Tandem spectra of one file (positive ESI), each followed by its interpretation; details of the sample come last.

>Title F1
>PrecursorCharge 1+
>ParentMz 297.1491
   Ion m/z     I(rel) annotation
    91.055          9    C7H7+
    93.070         21    C7H9+
   105.070          6    C8H9+
   107.050          5   C7H7O+
   107.086         37   C8H11+
   109.101          5   C8H13+
   119.050          8   C8H7O+
   135.117         34  C10H15+
   136.121          4
   147.044         14  C9H7O2+
   159.045          7 C10H7O2+
   163.039        100  C9H7O3+
   164.043         10
   171.044          7 C11H7O2+
   173.061          8 C11H9O2+
   175.039         72 C10H7O3+
   176.042          6
   185.060          4 C12H9O2+
   187.039          6 C11H7O3+
   189.055         15 C11H9O3+
   199.039         35 C12H7O3+ (C7H14 lost)
   200.042          5
   201.055         11 C12H9O3+ (C7H12 lost)
   213.055         22 C13H9O3+ (C6H12 lost)
   215.069          5
   227.071          7 C14H11O3+ (C5H10 lost)
   241.087          5 C15H13O3+ (C4H8 lost)
   255.101          5 C16H15O3+ (C3H6 lost)
$$$$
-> Composition C19H21O3+; not identified further. Likely class: Prenol lipids. Elutes at 382 s.

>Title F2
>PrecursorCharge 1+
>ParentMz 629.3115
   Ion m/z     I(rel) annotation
    93.071          5    C7H9+
   107.086          8   C8H11+
   135.117         38  C10H15+
   136.120          5
   153.128         55 C10H17O+
   154.131          6
   163.039        100  C9H7O3+
   164.043         10
   175.039          7 C10H7O3+
   201.056          3
   213.055          3
   297.148          5 C19H21O3+
$$$$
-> Composition C38H45O8+; not identified further. Elutes at 384 s.

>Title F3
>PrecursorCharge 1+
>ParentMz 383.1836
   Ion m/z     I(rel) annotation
   177.125          5 C10H18NaO+
   185.021         32 C9H6NaO3+
   186.026          2
   221.152         12 C12H22NaO2+
   222.158          8
   254.149          2
   337.142          2 C19H22NaO4+ (C2H6O lost)
   383.184        100 C21H28NaO5+ precursor
$$$$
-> Ion C21H28NaO5+, likely [M+Na]+ of C21H28O5; structure open. Likely class: Coumarins and derivatives. Elutes at 386 s.
Possible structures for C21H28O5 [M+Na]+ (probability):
- 7'-O-Ethylmarmi, CCOC(C)(C)C(O)CCC(C)=CCOc1ccc2ccc(=O)oc2c1, p=0.45
- CCOC(CCC(C)=CCOc1ccc2ccc(=O)oc2c1)C(C)(C)O (in silico), p=0.03
- other, p=0.52

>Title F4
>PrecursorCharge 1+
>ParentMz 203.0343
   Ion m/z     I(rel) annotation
    91.055         16
   119.050         12 C8H7O+ (C3O3 lost)
   131.049         20 C9H7O+ (C2O3 lost)
   147.044        100 C9H7O2+ (C2O2 lost)
   148.047          8
   159.044         11 C10H7O2+ (CO2 lost)
   175.039          4
   203.034         42 C11H7O4+ precursor
$$$$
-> Composition C11H7O4+; not identified further. Likely class: Coumarins and derivatives. Elutes at 403 s.

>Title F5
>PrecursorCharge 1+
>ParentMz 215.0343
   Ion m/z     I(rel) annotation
   103.054         13
   131.049        100 C9H7O+ (C3O3 lost)
   132.053          7
   159.044         46 C10H7O2+ (C2O2 lost)
   160.047          4
   187.039         35 C11H7O3+ (CO lost)
   215.034         11 C12H7O4+ precursor
$$$$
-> Ion C12H7O4+, likely [M+H]+ of C12H6O4; structure open. Elutes at 403 s.
Possible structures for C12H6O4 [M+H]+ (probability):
- pyrano[3,2-h]chromene-2,9-dione, O=c1ccc2ccc3ccc(=O)oc3c2o1, p=0.34
- 7-oxofuro[3,2-g]chromene-2-carbaldehyde, O=Cc1cc2cc3ccc(=O)oc3cc2o1, p=0.09
- 4,7-dihydroxyacenaphthylene-1,2-dione, O=C1C(=O)c2cc(O)cc3cc(O)cc1c23, p=0.08
- 3-(5-oxofuran-2-ylidene)-1-benzofuran-2-one, O=C1C=CC(=C2C(=O)Oc3ccccc32)O1, p=0.07
- 3,7-dimethylidenefuro[2,3-f][1]benzofuran-2,6-dione, C=C1C(=O)Oc2cc3c(cc21)OC(=O)C3=C, p=0.04
- other, p=0.38

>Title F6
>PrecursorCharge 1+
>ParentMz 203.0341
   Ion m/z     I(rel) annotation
    91.055         19
   103.055          3
   119.050         12 C8H7O+ (C3O3 lost)
   131.049         20 C9H7O+ (C2O3 lost)
   147.044        100 C9H7O2+ (C2O2 lost)
   148.048          8
   159.044         11 C10H7O2+ (CO2 lost)
   175.039          4
   203.034         34 C11H7O4+ precursor
$$$$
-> Composition C11H7O4+; not identified further. Likely class: Coumarins and derivatives. Elutes at 404 s.

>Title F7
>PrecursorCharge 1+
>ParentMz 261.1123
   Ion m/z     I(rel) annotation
   103.053         10
   131.050        100   C9H7O+
   132.052          6
   159.043         16
   161.061          6
   189.055         79 C11H9O3+ (C4H8O lost)
   190.057         11
   203.106          5
   243.098          5
$$$$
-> Best ion formula, uncertain: C15H17O4+. This ion alone may not settle the call. Elutes at 416 s.

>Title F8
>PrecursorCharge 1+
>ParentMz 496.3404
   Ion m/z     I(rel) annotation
   104.108         28 C5H14NO+
   125.001          9 C2H6O4P+
   184.074        100 C5H15NO4P+
   185.079          7
   258.112          4
   313.275          5 C19H37O3+
   317.179          4
   335.192          4
   478.326          7
   496.336         18 C24H51NO7P+ precursor
$$$$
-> LPC 16:0, C24H50NO7P, [M+H]+; lysophosphatidylcholine by its class-specific fragments. Elutes at 422 s.

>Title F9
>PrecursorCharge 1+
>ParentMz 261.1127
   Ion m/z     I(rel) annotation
   103.056         14
   131.050        100   C9H7O+
   132.054         14
   159.044         11 C10H7O2+
   161.060          7 C10H9O2+
   173.064          6
   175.039          5 C10H7O3+ (C5H10O lost)
   189.055         71 C11H9O3+ (C4H8O lost)
   214.062          6
$$$$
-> Composition C15H17O4+; not identified further. Likely class: Coumarins and derivatives. Elutes at 425 s.

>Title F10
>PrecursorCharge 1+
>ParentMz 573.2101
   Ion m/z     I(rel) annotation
   219.066          4 C12H11O4+
   283.095         55 C15H16NaO4+
   284.095          8
   313.105        100 C16H18NaO5+
   314.108         17
   573.209         64 C31H34NaO9+ precursor
$$$$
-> Ion C31H34NaO9+, likely [M+Na]+ of C31H34O9; structure open. Elutes at 440 s.

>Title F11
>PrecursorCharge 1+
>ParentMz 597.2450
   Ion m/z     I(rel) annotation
   179.103          3
   212.045         14 C11H9NaO3+•
   213.049          3
   230.056          2
   241.047          3 C12H10NaO4+
   244.035         12 C11H9NaO5+•
   247.168          2
   265.082          6
   266.092          8 C15H15NaO3+•
   267.097          3
   281.079          6 C15H14NaO4+
   282.087          3
   283.095         16 C15H16NaO4+
   284.097          4
   298.082          3
   309.107          2
   435.215         61 C25H32NaO5+
   436.220         23
   437.221          5
   468.216          2
   597.246        100 C34H38NaO8+ precursor
$$$$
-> Ion C34H38NaO8+, likely [M+Na]+ of C34H38O8; structure open. Likely class: Coumarins and derivatives. Elutes at 450 s.

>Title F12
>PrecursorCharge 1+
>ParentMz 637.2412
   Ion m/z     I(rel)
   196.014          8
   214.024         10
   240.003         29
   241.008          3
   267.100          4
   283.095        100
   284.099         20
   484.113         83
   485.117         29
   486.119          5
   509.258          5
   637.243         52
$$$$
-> Ion C32H35F2N6O4S+; neutral C32H34F2N6O4S, RDBE 18; structure open. Elutes at 478 s.

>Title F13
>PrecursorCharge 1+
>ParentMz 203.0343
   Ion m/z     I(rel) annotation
    91.055         14
   119.048         11
   131.049         20 C9H7O+ (C2O3 lost)
   147.044        100 C9H7O2+ (C2O2 lost)
   148.047          9
   159.043          8
   175.039          4 C10H7O3+ (CO lost)
   203.035         44 C11H7O4+ precursor
$$$$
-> Composition C11H7O4+; not identified further. Likely class: Coumarins and derivatives. Elutes at 479 s.

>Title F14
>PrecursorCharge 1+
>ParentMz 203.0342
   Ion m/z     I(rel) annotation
    91.055         18
   119.049         12 C8H7O+ (C3O3 lost)
   131.050         20 C9H7O+ (C2O3 lost)
   147.044        100 C9H7O2+ (C2O2 lost)
   148.048          7
   159.044         10 C10H7O2+ (CO2 lost)
   175.039          4
   203.034         33 C11H7O4+ precursor
$$$$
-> Composition C11H7O4+; not identified further. Likely class: Coumarins and derivatives. Elutes at 481 s.

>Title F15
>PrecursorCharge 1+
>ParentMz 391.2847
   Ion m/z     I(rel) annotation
    93.070          5    C7H9+
    95.087          5
    97.101          5   C7H13+
   105.072          5
   109.099         10
   119.081          5
   121.102          9   C9H13+
   123.116         22
   133.102         29  C10H13+
   135.118         19
   145.101          7  C11H13+
   147.118         25  C11H15+
   148.118          5
   149.134         14
   159.118          6
   161.132         29  C12H17+
   175.149         45  C13H19+
   187.147         23
   201.163          7
   215.184          6
   257.226        100  C19H29+
   258.231         18
   264.273          5
$$$$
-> Ion C24H39O4+, likely [M+H]+ of C24H38O4; structure open. Likely class: Prenol lipids. Elutes at 495 s.
Possible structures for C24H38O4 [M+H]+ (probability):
- CC(C)C1=CC2=CCC3C(C)(C(=O)OCCOCCO)CCCC3(C)C2CC1, p=0.22
- COCC(O)COC(=O)C1(C)CCCC2(C)C3CCC(C(C)C)=CC3=CCC12, p=0.07
- CC12CCC3C(CCC4C(C)(C(=O)OCCCCO)CCCC34C)(CC1=O)C2, p=0.06
- other, p=0.65

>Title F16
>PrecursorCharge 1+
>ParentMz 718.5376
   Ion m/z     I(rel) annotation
    95.084          4
   121.102          5   C9H13+
   123.118          4
   239.235          6
   265.254          8 C18H33O+
   282.280          5 C18H36NO+
   306.283          5
   308.298          6
   313.265          5
   417.106         14
   575.495          4
   577.518        100 C37H69O4+
   578.524         43
   579.527          9
   595.466          5
   621.481          4
$$$$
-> [M+H]+ of PE 34:1, C39H76NO8P (rule-based lipid annotation). Sum composition; the individual chains are not resolved. Elutes at 531 s.

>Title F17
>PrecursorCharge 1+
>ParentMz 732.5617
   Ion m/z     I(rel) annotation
   184.074         14 C9H12O4+•
   245.225          6
   250.253          4
   262.254         29 C18H32N+
   263.240         11
   272.259         12 C16H34NO2+
   280.264         44 C18H34NO+
   281.267         10
   298.274         22 C18H36NO2+
   299.279          5
   314.267          5
   316.283          7
   534.488         19 C34H64NO3+
   535.497          6
   552.499        100 C34H66NO4+
   553.502         40
   554.505          6
   570.509         37 C34H68NO5+
   571.514         17
$$$$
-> Ion C40H78NO10+, likely [M+H]+ of C40H77NO10; structure open. Likely class: Sphingolipids. Elutes at 577 s.

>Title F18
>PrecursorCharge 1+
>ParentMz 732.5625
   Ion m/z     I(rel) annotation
   184.074          7
   245.225          3
   262.254         22 C18H32N+
   263.249          7
   272.260          9 C16H34NO2+
   280.264         34 C18H34NO+
   281.266          5
   298.273         17
   299.277          4
   316.284          5
   516.480          4
   534.487         18 C34H64NO3+
   535.487          7 C38H63O+
   552.499        100 C34H66NO4+
   553.502         32
   554.506          5
   570.509         43 C34H68NO5+
   571.513         20
   572.516          4
$$$$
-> Ion C40H78NO10+, likely [M+H]+ of C40H77NO10; structure open. Likely class: Sphingolipids. Elutes at 579 s.

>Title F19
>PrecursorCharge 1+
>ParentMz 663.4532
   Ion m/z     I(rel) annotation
   311.297          7
   383.143          7
   439.204         40 C26H32O4P+
   440.205         11
   495.267        100 C30H40O4P+
   496.271         30
   551.329         92 C34H48O4P+
   552.333         36
   553.337          3
   607.392         50 C38H56O4P+ (C4H8 lost)
   608.395         19
   609.394          5
   663.455         17 C42H64O4P+ precursor
$$$$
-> Neutral formula C42H63O4P ([M+H]+); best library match Tris(2,4-di-tert-butylphenyl)phosphate, SMILES CC(C)(C)c1ccc(OP(=O)(Oc2ccc(C(C)(C)C)cc2C(C)(C)C)Oc2ccc(C(C)(C)C)cc2C(C)(C)C)c(C(C)(C)C)c1. Class: Organic acids and derivatives > Organic phosphoric acids and derivatives. Elutes at 707 s.

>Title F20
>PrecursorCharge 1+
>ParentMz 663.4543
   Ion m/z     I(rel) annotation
   311.297          6
   383.144          5
   439.202         27
   440.209          9
   495.268        100 C30H40O4P+
   496.270         28
   497.276          7
   551.329         70 C34H48O4P+
   552.333         26
   553.341          3
   607.395         32
   608.393         12
   609.398          3
   663.454         16 C42H64O4P+ precursor
$$$$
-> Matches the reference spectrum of Tris(2,4-di-tert-butylphenyl)phosphate. Formula C42H63O4P, ion [M+H]+, structure CC(C)(C)c1ccc(OP(=O)(Oc2ccc(C(C)(C)C)cc2C(C)(C)C)Oc2ccc(C(C)(C)C)cc2C(C)(C)C)c(C(C)(C)C)c1. Compound class: Organic acids and derivatives / Organic phosphoric acids and derivatives. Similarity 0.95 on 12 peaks. Elutes at 708 s.

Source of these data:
Source given for the study: food metagenome
Instrument: maXis
Study design: Untargeted LC-MS/MS profiling of many fruit, vegetable and mixed food items from the Global FoodOmics project, each extracted with ethanol. The design is a catalogue of different foods, with blanks and standard mixes.
Preparation in this study: Standard ethanol extraction of food; C18 reversed-phase UHPLC, Bruker maXis Impact QTOF, positive polarity LC-MS/MS.
This injection: material: Grapefruit_peel; extract: ethanol; method: C18 UHPLC, positive mode, maXis Impact
Study: GFOP - Food - plate26 fruit/veg mixed
Repository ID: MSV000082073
